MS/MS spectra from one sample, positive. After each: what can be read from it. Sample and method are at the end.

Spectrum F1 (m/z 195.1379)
55.0550: 169 "C4H7+", 67.0548: 653 "C5H7+", 69.0705: 194 "C5H9+", 79.0548: 393 "C6H7+", 81.0340: 216 "C5H5O+", 81.0703: 999 "C6H9+", 83.0496: 148 "C5H7O+", 91.0546: 307 "C7H7+", 93.0703: 654 "C7H9+", 95.0858: 341 "C7H11+", 107.0857: 262 "C8H11+ loss of C4H8O2", 117.0699: 137 "C9H9+ loss of C3H10O2", 131.0854: 148 "C10H11+ loss of C2H8O2", 133.1012: 203 "C10H13+ loss of C2H6O2", 135.1168: 284 "C10H15+ loss of C2H4O2", 149.1324: 244 "C11H17+ loss of CH2O2", 159.1167: 183 "C12H15+ loss of 2 H2O", 195.1376: 284 "precursor"
Annotation: Composition C12H19O2+; not identified further. RT 2.9 min.

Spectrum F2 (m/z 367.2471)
55.0550: 382 "C4H7+", 57.0342: 160 "C3H5O+", 67.0548: 372 "C5H7+", 69.0704: 147 "C5H9+", 71.0861: 515 "C5H11+", 79.0547: 275 "C6H7+", 81.0704: 335 "C6H9+", 93.0702: 193 "C7H9+", 95.0859: 168 "C7H11+", 97.1014: 204 "C7H13+", 99.0808: 307 "C6H11O+", 107.0857: 166 "C8H11+", 125.0961: 172 "C8H13O+", 189.1119: 162 "C9H17O4+", 275.1999: 179, 293.2105: 999 "C18H29O3+ loss of C3H6O2", 294.2131: 182, 367.2473: 523 "precursor"
Annotation: Composition C21H35O5+; not identified further. RT 2.8 min.

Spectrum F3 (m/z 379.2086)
55.0549: 388 "C4H7+", 67.0548: 642 "C5H7+", 69.0705: 251 "C5H9+", 71.0860: 256 "C5H11+", 79.0547: 540 "C6H7+", 81.0703: 633 "C6H9+", 91.0545: 454 "C7H7+", 93.0702: 515 "C7H9+", 95.0858: 417 "C7H11+", 105.0701: 378 "C8H9+", 107.0493: 239 "C7H7O+", 107.0857: 262 "C8H11+", 119.0854: 227 "C9H11+", 131.0855: 280 "C10H11+", 317.2083: 475, 361.1981: 267, 377.2283: 369, 379.2076: 999 "precursor"
Annotation: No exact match. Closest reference: a known compound, CC(=O)OC1C(O)C(C)(O)C(C=CC(=O)O)C2(C)CCCC(C)(C)C12 ([M+Na]+ 377.1935), shifted by +2.0157 (+H2). (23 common, 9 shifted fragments) That gives C19H32O6 ([M+Na]+). The link is tentative. RT 2.8 min.

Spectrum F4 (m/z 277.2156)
55.0549: 126 "C4H7+", 67.0548: 314 "C5H7+", 69.0704: 111 "C5H9+", 71.0861: 121 "C5H11+", 79.0547: 303 "C6H7+", 81.0703: 295 "C6H9+", 91.0545: 180 "C7H7+", 93.0702: 420 "C7H9+", 95.0494: 112 "C6H7O+", 95.0858: 179 "C7H11+", 105.0701: 158 "C8H9+", 107.0857: 216 "C8H11+", 109.1013: 92 "C8H13+", 119.0856: 112 "C9H11+", 121.1012: 134, 133.1010: 87 "C10H13+", 135.1166: 141 "C10H15+", 277.2155: 999 "precursor"
Annotation: Composition C18H29O2+; not identified further. RT 2.8 min.

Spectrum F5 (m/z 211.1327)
55.0550: 444 "C4H7+", 67.0548: 471 "C5H7+", 69.0704: 222 "C5H9+", 79.0547: 383 "C6H7+", 81.0340: 999 "C5H5O+", 81.0704: 620 "C6H9+", 83.0496: 507 "C5H7O+", 83.0860: 379 "C6H11+", 91.0546: 346 "C7H7+", 93.0702: 401 "C7H9+", 95.0495: 411 "C6H7O+", 95.0858: 280 "C7H11+", 105.0701: 243 "C8H9+", 107.0857: 191 "C8H11+", 119.0856: 204 "C9H11+ loss of C3H8O3", 175.1115: 214 "C12H15O+ loss of 2 H2O", 193.1223: 580 "C12H17O2+ loss of H2O", 211.1317: 369 "precursor"
Annotation: Composition C12H19O3+; not identified further. RT 2.9 min.
Ranked candidates for C12H18O3 [M+H]+: 2-furan-octanoic acid, O=C(O)CCCCCCCc1ccco1: 0.47; not listed: 0.53

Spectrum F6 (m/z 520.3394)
60.0814: 68 "C3H10N+", 71.0735: 27, 86.0968: 301 "C5H12N+", 98.9845: 20, 104.1073: 69 "C5H14NO+", 124.9998: 204 "C2H6O4P+", 184.0732: 999 "C5H15NO4P+", 185.0768: 48, 520.3392: 39 "precursor"
Annotation: Level 3: LPC 18:2 | C26H50NO7P | [M+H]+. RT 2.9 min.

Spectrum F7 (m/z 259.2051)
67.0548: 175 "C5H7+", 79.0547: 169 "C6H7+", 81.0703: 188 "C6H9+", 91.0546: 228 "C7H7+", 93.0702: 165 "C7H9+", 95.0859: 156 "C7H11+", 105.0701: 484 "C8H9+", 117.0700: 182 "C9H9+", 119.0856: 202 "C9H11+", 129.0700: 134 "C10H9+", 131.0856: 187 "C10H11+", 133.1012: 156 "C10H13+", 143.0854: 178 "C11H11+", 145.1011: 237 "C11H13+", 147.1167: 191 "C11H15+", 161.1323: 239 "C12H17+ loss of C6H10O", 241.1946: 299 "C18H25+ loss of H2O", 259.2051: 999 "precursor"
Annotation: Composition C18H27O+; not identified further. Likely class: Fatty Acyls. RT 3.0 min.

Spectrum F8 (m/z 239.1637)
55.0550: 269 "C4H7+", 67.0548: 653 "C5H7+", 69.0704: 209 "C5H9+", 79.0548: 787 "C6H7+", 81.0704: 639 "C6H9+", 83.0496: 318 "C5H7O+", 91.0546: 594 "C7H7+", 93.0702: 999 "C7H9+", 95.0495: 337 "C6H7O+", 95.0859: 538 "C7H11+", 105.0701: 454 "C8H9+", 107.0857: 229 "C8H11+", 119.0856: 281 "C9H11+", 129.0699: 255 "C10H9+", 147.1167: 545 "C11H15+ loss of C3H8O3", 171.1166: 439 "C13H15+ loss of CH8O3", 189.1271: 206 "C13H17O+ loss of CH6O2", 207.1377: 259 "C13H19O2+ loss of CH4O"
Annotation: Composition C14H23O3+; not identified further. RT 2.9 min.

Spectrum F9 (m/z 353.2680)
55.0550: 234 "C4H7+", 67.0548: 999 "C5H7+", 79.0547: 526 "C6H7+", 81.0704: 994 "C6H9+", 85.0288: 881 "C4H5O2+", 91.0546: 265 "C7H7+", 93.0702: 756 "C7H9+", 95.0859: 829 "C7H11+", 100.1125: 223, 105.0701: 241 "C8H9+", 107.0858: 481 "C8H11+", 109.1014: 409 "C8H13+", 121.1013: 323, 135.1169: 282 "C10H15+", 149.1325: 241 "C11H17+", 243.2105: 297 "C18H27+", 261.2208: 815 "C18H29O+ loss of C3H8O3", 294.2421: 315
Annotation: Lipid MG 18:3 (C21H36O4, [M+H]+); chains and positions are not fixed. RT 2.9 min.

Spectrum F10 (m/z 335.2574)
55.0549: 250 "C4H7+", 57.0341: 284 "C3H5O+", 67.0548: 825 "C5H7+", 69.0705: 199 "C5H9+", 79.0547: 409 "C6H7+", 81.0703: 926 "C6H9+", 91.0546: 212 "C7H7+", 93.0702: 571 "C7H9+", 95.0858: 649 "C7H11+", 105.0701: 162 "C8H9+", 107.0859: 247 "C8H11+", 109.1014: 206 "C8H13+", 121.1012: 223, 129.0546: 151 "C6H9O3+", 131.0856: 143 "C10H11+", 135.1168: 136 "C10H15+", 243.2103: 133 "C18H27+ loss of C3H8O3", 335.2578: 999 "precursor"
Annotation: Composition C21H35O3+; not identified further. RT 2.9 min.

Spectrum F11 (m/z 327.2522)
55.0550: 449 "C4H7+", 67.0548: 855 "C5H7+", 69.0705: 382 "C5H9+", 71.0860: 376 "C5H11+", 79.0547: 549 "C6H7+", 81.0704: 999 "C6H9+", 91.0546: 500 "C7H7+", 93.0703: 730 "C7H9+", 95.0859: 736 "C7H11+", 105.0700: 450 "C8H9+", 107.0857: 384 "C8H11+", 109.1013: 346 "C8H13+", 119.0857: 357 "C9H11+", 121.1013: 392, 147.1167: 629 "C11H15+", 165.1274: 545 "C11H17O+", 185.1170: 366 "C10H17O3+", 277.2158: 615 "C18H29O2+ loss of CH6O2"
Annotation: Likely formula C19H34O4 ([M+H]+, ion C19H35O4+). RT 3.0 min.

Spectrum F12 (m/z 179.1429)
55.0549: 286 "C4H7+", 67.0548: 900 "C5H7+", 69.0705: 157 "C5H9+", 79.0547: 663 "C6H7+", 81.0340: 177, 81.0703: 999 "C6H9+ loss of C6H10O", 83.0496: 331 "C5H7O+ loss of C7H12", 83.0859: 170 "C6H11+ loss of C6H8O", 91.0546: 542 "C7H7+ loss of C5H12O", 93.0702: 493 "C7H9+ loss of C5H10O", 95.0858: 740 "C7H11+ loss of C5H8O", 97.0651: 331 "C6H9O+ loss of C6H10", 105.0701: 293 "C8H9+ loss of C4H10O", 109.1014: 124 "C8H13+ loss of C4H6O", 119.0856: 341 "C9H11+ loss of C3H8O", 133.1012: 306 "C10H13+ loss of C2H6O", 161.1323: 253 "C12H17+ loss of H2O", 179.1429: 926 "precursor"
Annotation: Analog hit: FA 18:2 | [M+H-H2O]+ | delta -84.0939 | -C6H12. (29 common, 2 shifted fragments) That gives C12H19O+. Treat the relationship as a lead only. RT 3.0 min.

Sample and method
Species: Mus musculus
Mass spectrometer: Q Exactive Plus
Study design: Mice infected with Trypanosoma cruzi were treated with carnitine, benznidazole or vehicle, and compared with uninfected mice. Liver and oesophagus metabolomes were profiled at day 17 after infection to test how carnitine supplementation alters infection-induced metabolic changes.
Material: oesophagus
Treatment: uninfected, no treatment
Strain: C3H/HeJ
Health: healthy
Method: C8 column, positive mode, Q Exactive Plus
Time: 17 days after infection
Data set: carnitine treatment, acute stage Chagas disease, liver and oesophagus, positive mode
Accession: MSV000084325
